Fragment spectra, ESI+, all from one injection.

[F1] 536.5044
mz 534.3780 abund 4 | mz 533.3722 abund 5 | mz 533.2512 abund 4 | mz 527.8896 abund 3 | mz 524.4827 abund 4 | mz 520.4968 abund 10 | mz 519.4984 abund 41 | mz 519.3691 abund 3 | mz 518.4899 abund 100 <C34H64NO2+ loss of H2O> | mz 501.4826 abund 4 | mz 500.4831 abund 16 <C34H62NO+ loss of 2 H2O> | mz 466.9776 abund 3 | mz 448.2464 abund 4 | mz 284.2980 abund 4 | mz 282.2747 abund 17 | mz 280.2602 abund 7 | mz 273.9105 abund 4 | mz 263.2583 abund 26 | mz 263.2196 abund 4 | mz 262.2904 abund 5 | mz 262.2521 abund 97 <C18H32N+> | mz 256.9930 abund 3 | mz 250.2523 abund 19 <C17H32N+> | mz 236.2391 abund 10 | mz 111.1158 abund 3 | mz 101.0692 abund 9 | mz 96.0885 abund 3 | mz 89.0604 abund 3
Annotation?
Ion C34H66NO3+, likely [M+H]+ of C34H65NO3; structure open. Class: Sphingolipids. (p = 0.97). Retention 562 s.

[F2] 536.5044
mz 534.4828 abund 5 | mz 534.3632 abund 3 | mz 533.3675 abund 7 | mz 519.4935 abund 31 | mz 518.4929 abund 100 <C34H64NO2+ loss of H2O> | mz 518.4329 abund 4 | mz 501.4889 abund 5 | mz 500.4814 abund 10 <C34H62NO+ loss of 2 H2O> | mz 313.3107 abund 4 <C20H41O2+> | mz 282.2782 abund 15 <C18H36NO+> | mz 281.2918 abund 5 | mz 281.2614 abund 3 | mz 280.2597 abund 5 | mz 264.2688 abund 5 <C18H34N+> | mz 263.2551 abund 14 | mz 262.2529 abund 93 <C18H32N+> | mz 255.2279 abund 3 | mz 251.2578 abund 7 | mz 234.2134 abund 4 | mz 206.1349 abund 4 | mz 198.9114 abund 4 | mz 196.1410 abund 6 | mz 184.9263 abund 3 | mz 167.1044 abund 3 | mz 155.0166 abund 4 | mz 121.1054 abund 5 | mz 105.0672 abund 3 | mz 101.0719 abund 7
Identity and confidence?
Ion C34H66NO3+, likely [M+H]+ of C34H65NO3; structure open. Class: Sphingolipids. (p = 0.96). Retention 563 s.

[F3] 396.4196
mz 396.4200 abund 100 <precursor> | mz 394.2130 abund 3 | mz 298.1631 abund 4 | mz 271.1092 abund 5 | mz 217.1177 abund 3 | mz 172.1692 abund 16 <C10H22NO+>
Best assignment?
Composition C26H54NO+; not identified further. (p = 0.90). Retention 563 s.
Chance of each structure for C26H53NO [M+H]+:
- N-hexadecyldecanamide, CCCCCCCCCCCCCCCCNC(=O)CCCCCCCCC: 0.40
- something else: 0.60

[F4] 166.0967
mz 166.0969 abund 100 <precursor> | mz 149.0908 abund 5 | mz 148.0859 abund 5 <C8H10N3+ loss of H2O> | mz 126.0823 abund 2 | mz 125.0848 abund 7 | mz 124.0862 abund 71 <C6H10N3+ loss of C2H2O> | mz 123.0817 abund 3
What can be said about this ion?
Ion C8H12N3O+, likely [M+H]+ of C8H11N3O; structure open. (p = 0.98). Retention 570 s.

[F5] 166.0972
mz 166.0974 abund 100 <precursor> | mz 148.0813 abund 3 | mz 142.9781 abund 3 | mz 125.0917 abund 2 | mz 125.0670 abund 2 | mz 124.0864 abund 59 <C6H10N3+ loss of C2H2O> | mz 96.0613 abund 2 | mz 84.0439 abund 10 <C4H6NO+ loss of C4H6N2> | mz 83.0596 abund 8 <C4H7N2+ loss of C4H5NO>
Identity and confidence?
Ion C8H12N3O+, likely [M+H]+ of C8H11N3O; structure open. Class: Organonitrogen compounds. (p = 0.96). Retention 571 s.
Chance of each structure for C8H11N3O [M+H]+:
- N-(4,6-dimethylpyrimidin-2-yl)acetamide, CC(=O)Nc1nc(C)cc(C)n1: 0.05
- N-(2,5-dimethylpyrimidin-4-yl)acetamide, CC(=O)Nc1nc(C)ncc1C (in silico): 0.05
- something else: 0.90

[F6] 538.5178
mz 536.6137 abund 8 | mz 536.3383 abund 10 | mz 535.2668 abund 9 | mz 531.2271 abund 9 | mz 521.5147 abund 37 | mz 520.5059 abund 67 <C34H66NO2+ loss of H2O> | mz 520.4491 abund 7 | mz 515.9837 abund 5 | mz 481.2577 abund 6 | mz 479.3278 abund 25 | mz 477.3170 abund 7 | mz 413.0045 abund 9 | mz 324.3209 abund 7 | mz 319.7841 abund 5 | mz 299.3151 abund 8 | mz 294.8286 abund 5 | mz 284.2762 abund 8 | mz 282.2803 abund 20 <C18H36NO+> | mz 281.2979 abund 10 | mz 265.2682 abund 24 | mz 264.2695 abund 100 <C18H34N+> | mz 264.0834 abund 5 | mz 263.9600 abund 5 | mz 253.2677 abund 18 | mz 252.2706 abund 19 | mz 226.9522 abund 7 | mz 104.9425 abund 14 | mz 101.0703 abund 13
Identity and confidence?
Lipid: Cer 18:1;O2/16:0 (C34H67NO3, [M+H]+). Double-bond positions are not determined. Retention 591 s.

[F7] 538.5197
mz 538.5164 abund 3 <precursor> | mz 522.5159 abund 6 | mz 521.5122 abund 30 | mz 520.5078 abund 81 <C34H66NO2+ loss of H2O> | mz 503.4951 abund 4 | mz 502.4979 abund 14 <C34H64NO+ loss of 2 H2O> | mz 490.4893 abund 3 | mz 282.2773 abund 18 <C18H36NO+> | mz 266.2740 abund 2 | mz 265.2711 abund 20 | mz 264.2689 abund 100 <C18H34N+> | mz 256.2599 abund 2 | mz 253.2701 abund 3 | mz 252.2695 abund 10 <C17H34N+>
What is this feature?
[M+H]+ of Cer 18:1;O2/16:0, C34H67NO3 (rule-based lipid annotation). Retention 592 s.

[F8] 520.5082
mz 520.5097 abund 72 <precursor> | mz 518.3519 abund 4 | mz 518.3172 abund 5 | mz 517.3747 abund 6 | mz 517.3173 abund 12 | mz 517.2756 abund 4 | mz 517.2267 abund 6 | mz 514.8833 abund 5 | mz 506.5399 abund 6 | mz 503.5005 abund 9 | mz 502.4947 abund 12 <C34H64NO+ loss of H2O> | mz 479.3226 abund 19 | mz 471.2909 abund 4 | mz 460.3657 abund 4 | mz 450.5427 abund 6 | mz 445.8533 abund 4 | mz 412.9690 abund 4 | mz 283.2767 abund 8 | mz 282.2744 abund 7 | mz 268.2952 abund 5 | mz 265.2650 abund 9 | mz 264.2679 abund 100 <C18H34N+> | mz 262.2606 abund 4 | mz 256.1380 abund 7 | mz 252.2692 abund 5 <C17H34N+> | mz 98.9801 abund 5 | mz 86.1054 abund 6 | mz 84.0429 abund 4
Annotation?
Composition C34H66NO2+; not identified further. Class: Sphingolipids. (p = 0.99). Retention 592 s.

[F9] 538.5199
mz 522.5153 abund 3 | mz 521.5101 abund 31 | mz 520.5086 abund 87 <C34H66NO2+ loss of H2O> | mz 503.5027 abund 4 | mz 502.4953 abund 8 <C34H64NO+ loss of 2 H2O> | mz 283.2796 abund 3 | mz 282.2774 abund 16 <C18H36NO+> | mz 266.2748 abund 3 | mz 265.2709 abund 18 | mz 264.2679 abund 100 <C18H34N+> | mz 252.2672 abund 12 <C17H34N+>
Which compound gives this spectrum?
Fragments are those of a ceramide. Mass fits Cer 18:1;O2/16:0, C34H67NO3, as [M+H]+. Retention 593 s.

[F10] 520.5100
mz 520.5081 abund 74 <precursor> | mz 518.4704 abund 5 | mz 517.7355 abund 5 | mz 517.3820 abund 8 | mz 517.3365 abund 9 | mz 517.2850 abund 7 | mz 516.1506 abund 7 | mz 503.5102 abund 5 | mz 502.5054 abund 5 | mz 501.3813 abund 4 | mz 491.4936 abund 11 | mz 490.5076 abund 7 | mz 482.9649 abund 5 | mz 480.3315 abund 8 | mz 479.3246 abund 34 | mz 435.3447 abund 5 | mz 429.0775 abund 5 | mz 376.2106 abund 4 | mz 347.3179 abund 5 | mz 314.0874 abund 6 | mz 283.2815 abund 12 | mz 282.2774 abund 33 <C18H36NO+> | mz 265.2742 abund 24 | mz 265.2447 abund 6 | mz 265.2305 abund 5 | mz 264.2690 abund 100 <C18H34N+> | mz 263.2586 abund 5 | mz 252.2656 abund 4
Which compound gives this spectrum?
Composition C34H66NO2+; not identified further. Class: Sphingolipids. (p = 0.98). Retention 594 s.

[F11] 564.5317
mz 562.3252 abund 19 | mz 561.3265 abund 51 | mz 561.2564 abund 9 | mz 547.5319 abund 19 | mz 546.5291 abund 60 | mz 529.5229 abund 12 <C36H67NO+•> | mz 528.5141 abund 12 <C36H66NO+ loss of 2 H2O> | mz 479.3159 abund 8 | mz 469.3373 abund 8 | mz 469.2965 abund 8 | mz 457.2802 abund 7 | mz 437.1825 abund 7 | mz 430.9904 abund 7 | mz 311.1360 abund 7 | mz 310.3179 abund 15 | mz 282.2799 abund 18 <C18H36NO+> | mz 281.2919 abund 10 | mz 266.2757 abund 14 | mz 265.2729 abund 18 | mz 264.2689 abund 100 <C18H34N+> | mz 262.2531 abund 25 <C18H32N+> | mz 241.2306 abund 9 | mz 226.9508 abund 16 | mz 225.9750 abund 7 | mz 180.8877 abund 8 | mz 170.0275 abund 7 | mz 126.0649 abund 8 | mz 115.0759 abund 7 <C6H11O2+>
What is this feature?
[M+H]+ of Cer 18:1;O2/18:1, C36H69NO3 (rule-based lipid annotation). Double-bond positions are not determined. Retention 597 s.

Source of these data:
Organism: Homo sapiens
Instrument: maXis impact HD
Study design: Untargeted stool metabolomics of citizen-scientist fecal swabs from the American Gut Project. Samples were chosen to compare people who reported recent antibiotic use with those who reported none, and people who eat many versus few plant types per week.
Material: stool (fecal swab)
Extract: 90% ethanol-water
Method: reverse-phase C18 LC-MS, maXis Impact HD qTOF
Project: American Gut Phase 1 - Metabolomics
